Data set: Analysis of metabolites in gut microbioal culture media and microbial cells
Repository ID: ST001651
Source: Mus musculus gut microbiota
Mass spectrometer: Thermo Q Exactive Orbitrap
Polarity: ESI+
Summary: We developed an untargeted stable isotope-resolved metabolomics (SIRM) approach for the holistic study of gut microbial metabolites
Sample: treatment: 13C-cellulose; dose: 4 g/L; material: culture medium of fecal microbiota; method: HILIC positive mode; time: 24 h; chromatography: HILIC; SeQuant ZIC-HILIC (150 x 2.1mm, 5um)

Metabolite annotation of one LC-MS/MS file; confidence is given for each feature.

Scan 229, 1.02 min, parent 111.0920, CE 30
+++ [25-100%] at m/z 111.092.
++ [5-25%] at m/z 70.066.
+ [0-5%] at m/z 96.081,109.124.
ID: The ion is C6H11N2+. (p = 0.99).
Peak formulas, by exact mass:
  70.066 C4H8N+ (C2H3N lost)
  111.092 precursor

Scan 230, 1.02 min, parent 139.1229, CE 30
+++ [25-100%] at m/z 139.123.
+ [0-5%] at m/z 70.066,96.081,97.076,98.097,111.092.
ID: The ion is C8H15N2+. (p = 1.00).
Peak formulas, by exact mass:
  70.066 C4H8N+ (C4H7N lost)
  96.081 C6H10N+ (C2H5N lost)
  97.076 C5H9N2+ (C3H6 lost)
  98.097 C6H12N+ (C2H3N lost)
  111.092 C6H11N2+ (C2H4 lost)
  139.123 precursor

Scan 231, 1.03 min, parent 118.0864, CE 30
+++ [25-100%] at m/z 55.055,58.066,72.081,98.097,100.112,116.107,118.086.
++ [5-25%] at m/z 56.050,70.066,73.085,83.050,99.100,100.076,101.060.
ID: The ion is C5H12NO2+. (p = 1.00).
Peak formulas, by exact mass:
  55.055 C4H7+ (CH5NO2 lost)
  56.050 C3H6N+ (C2H6O2 lost)
  58.066 C3H8N+ (C2H4O2 lost)
  70.066 C4H8N+ (CH4O2 lost)
  72.081 C4H10N+ (CH2O2 lost)
  83.050 C5H7O+ (H2O + NH3 lost)
  100.076 C5H10NO+ (H2O lost)
  101.060 C5H9O2+ (NH3 lost)
  118.086 precursor

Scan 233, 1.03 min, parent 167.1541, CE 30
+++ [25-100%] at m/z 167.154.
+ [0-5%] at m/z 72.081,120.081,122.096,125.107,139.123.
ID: The ion is C10H19N2+. (p = 0.98).
Peak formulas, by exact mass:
  72.081 C4H10N+ (C6H9N lost)
  122.096 C8H12N+ (C2H7N lost)
  125.107 C7H13N2+ (C3H6 lost)
  139.123 C8H15N2+ (C2H4 lost)
  167.154 precursor

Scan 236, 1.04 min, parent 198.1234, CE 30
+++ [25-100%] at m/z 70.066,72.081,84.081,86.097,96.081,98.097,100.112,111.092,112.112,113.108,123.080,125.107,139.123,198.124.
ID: The ion is C9H16N3O2+. (p = 0.96).
Peak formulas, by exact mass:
  70.066 C4H8N+ (C5H8N2O2 lost)
  72.081 C4H10N+ (C5H6N2O2 lost)
  84.081 C5H10N+ (C4H6N2O2 lost)
  86.097 C5H12N+ (C4H4N2O2 lost)
  96.081 C6H10N+ (C3H6N2O2 lost)
  98.097 C6H12N+ (C3H4N2O2 lost)
  100.112 C6H14N+ (C3H2N2O2 lost)
  111.092 C6H11N2+ (C3H5NO2 lost)
  112.112 C7H14N+ (C2H2N2O2 lost)
  113.108 C6H13N2+ (C3H3NO2 lost)
  123.080 C8H11O+ (CH5N3O lost)
  125.107 C7H13N2+ (C2H3NO2 lost)
  139.123 C8H15N2+ (CHNO2 lost)
  198.124 precursor

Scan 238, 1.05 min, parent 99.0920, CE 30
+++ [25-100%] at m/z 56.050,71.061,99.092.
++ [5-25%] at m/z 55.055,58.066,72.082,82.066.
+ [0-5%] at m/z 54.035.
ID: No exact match. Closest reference: 5-aminopentanoate, NCCCCC(=O)O ([M+H-H2O]+ 100.0757), shifted by -0.9840 (+HN -O). Ion formula C5H11N2+. Most simply O replaced by NH (such as acid to amide), position undetermined. The formula is firmer than the structure.
Peak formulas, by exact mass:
  55.055 C4H7+ (CH4N2 lost)
  56.050 C3H6N+ (C2H5N lost)
  58.066 C3H8N+ (C2H3N lost)
  71.061 C3H7N2+ (C2H4 lost)
  72.082 C4H10N+ (HCN lost)
  82.066 C5H8N+ (NH3 lost)
  99.092 precursor

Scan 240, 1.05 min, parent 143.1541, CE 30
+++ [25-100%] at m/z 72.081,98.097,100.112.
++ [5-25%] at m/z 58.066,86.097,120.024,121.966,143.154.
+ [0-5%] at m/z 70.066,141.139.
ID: The ion is C8H19N2+. (p = 0.99).
Peak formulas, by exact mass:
  58.066 C3H8N+ (C5H11N lost)
  70.066 C4H8N+ (C4H11N lost)
  72.081 C4H10N+ (C4H9N lost)
  86.097 C5H12N+ (C3H7N lost)
  98.097 C6H12N+ (C2H7N lost)
  100.112 C6H14N+ (C2H5N lost)
  143.154 precursor

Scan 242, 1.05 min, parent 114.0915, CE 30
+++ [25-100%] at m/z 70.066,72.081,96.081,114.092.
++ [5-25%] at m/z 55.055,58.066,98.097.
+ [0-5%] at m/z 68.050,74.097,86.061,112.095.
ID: The ion is C6H12NO+. (p = 1.00).
Peak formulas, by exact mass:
  55.055 C4H7+ (C2H5NO lost)
  58.066 C3H8N+ (C3H4O lost)
  68.050 C4H6N+ (C2H6O lost)
  70.066 C4H8N+ (C2H4O lost)
  72.081 C4H10N+ (C2H2O lost)
  86.061 C4H8NO+ (C2H4 lost)
  96.081 C6H10N+ (H2O lost)
  114.092 precursor

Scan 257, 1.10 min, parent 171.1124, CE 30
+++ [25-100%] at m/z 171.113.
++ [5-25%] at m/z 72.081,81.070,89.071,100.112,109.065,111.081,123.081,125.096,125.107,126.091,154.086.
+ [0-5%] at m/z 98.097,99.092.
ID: C8H15N2O2+; most likely C8H14N2O2 as [M+H]+. No structure assigned. (p = 0.84).
Ranked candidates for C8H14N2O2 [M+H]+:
  16% 2-methyl-5-propan-2-yl-2,5-dihydropyrazine-3,6-diol, CC1N=C(O)C(C(C)C)N=C1O
  3% 1,5-diazecane-2,6-dione, O=C1CCCCNC(=O)CCN1
  81% none of these
Peak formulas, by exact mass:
  72.081 C4H10N+ (C4H5NO2 lost)
  81.070 C6H9+ (C2H6N2O2 lost)
  89.071 C3H9N2O+ (C5H6O lost)
  98.097 C6H12N+ (C2H3NO2 lost)
  99.092 C5H11N2+ (C3H4O2 lost)
  100.112 C6H14N+ (C2HNO2 lost)
  109.065 C7H9O+ (CH6N2O lost)
  111.081 C7H11O+ (CH4N2O lost)
  125.107 C7H13N2+ (CH2O2 lost)
  126.091 C7H12NO+ (CH3NO lost)
  154.086 C8H12NO2+ (NH3 lost)
  171.113 precursor

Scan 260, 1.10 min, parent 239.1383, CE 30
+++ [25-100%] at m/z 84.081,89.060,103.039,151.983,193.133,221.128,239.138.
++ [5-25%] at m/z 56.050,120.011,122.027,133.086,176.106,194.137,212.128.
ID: The ion is C12H19N2O3+. (p = 0.98).
Peak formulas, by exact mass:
  56.050 C3H6N+ (C9H13NO3 lost)
  84.081 C5H10N+ (C7H9NO3 lost)
  103.039 C4H7O3+ (C8H12N2 lost)
  176.106 C11H14NO+ (CH5NO2 lost)
  193.133 C11H17N2O+ (CH2O2 lost)
  212.128 C11H18NO3+ (HCN lost)
  221.128 C12H17N2O2+ (H2O lost)
  239.138 precursor

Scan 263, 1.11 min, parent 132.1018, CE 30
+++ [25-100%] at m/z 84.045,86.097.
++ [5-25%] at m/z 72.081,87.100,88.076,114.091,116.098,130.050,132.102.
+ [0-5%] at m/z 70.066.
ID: C6H14NO2+; most likely C6H13NO2 as [M+H]+. No structure assigned. Likely class: Carboxylic acids and derivatives. (p = 0.98).
Ranked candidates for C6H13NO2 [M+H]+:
  29% Leucine, CC(C)CC(N)C(=O)O
  10% Isoleucine, CCC(C)C(N)C(=O)O
  61% none of these
Peak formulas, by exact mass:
  70.066 C4H8N+ (C2H6O2 lost)
  72.081 C4H10N+ (C2H4O2 lost)
  84.045 C4H6NO+ (C2H8O lost)
  86.097 C5H12N+ (CH2O2 lost)
  88.076 C4H10NO+ (C2H4O lost)
  114.091 C6H12NO+ (H2O lost)
  132.102 precursor

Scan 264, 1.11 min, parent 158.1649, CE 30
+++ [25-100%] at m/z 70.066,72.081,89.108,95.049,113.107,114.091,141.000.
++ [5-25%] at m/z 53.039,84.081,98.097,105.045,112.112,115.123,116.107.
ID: The ion is C8H20N3+. (p = 0.92).
Peak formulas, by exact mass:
  53.039 C4H5+ (C4H15N3 lost)
  70.066 C4H8N+ (C4H12N2 lost)
  72.081 C4H10N+ (C4H10N2 lost)
  84.081 C5H10N+ (C3H10N2 lost)
  89.108 C4H13N2+ (C4H7N lost)
  98.097 C6H12N+ (C2H8N2 lost)
  112.112 C7H14N+ (CH6N2 lost)
  113.107 C6H13N2+ (C2H7N lost)
  115.123 C6H15N2+ (C2H5N lost)
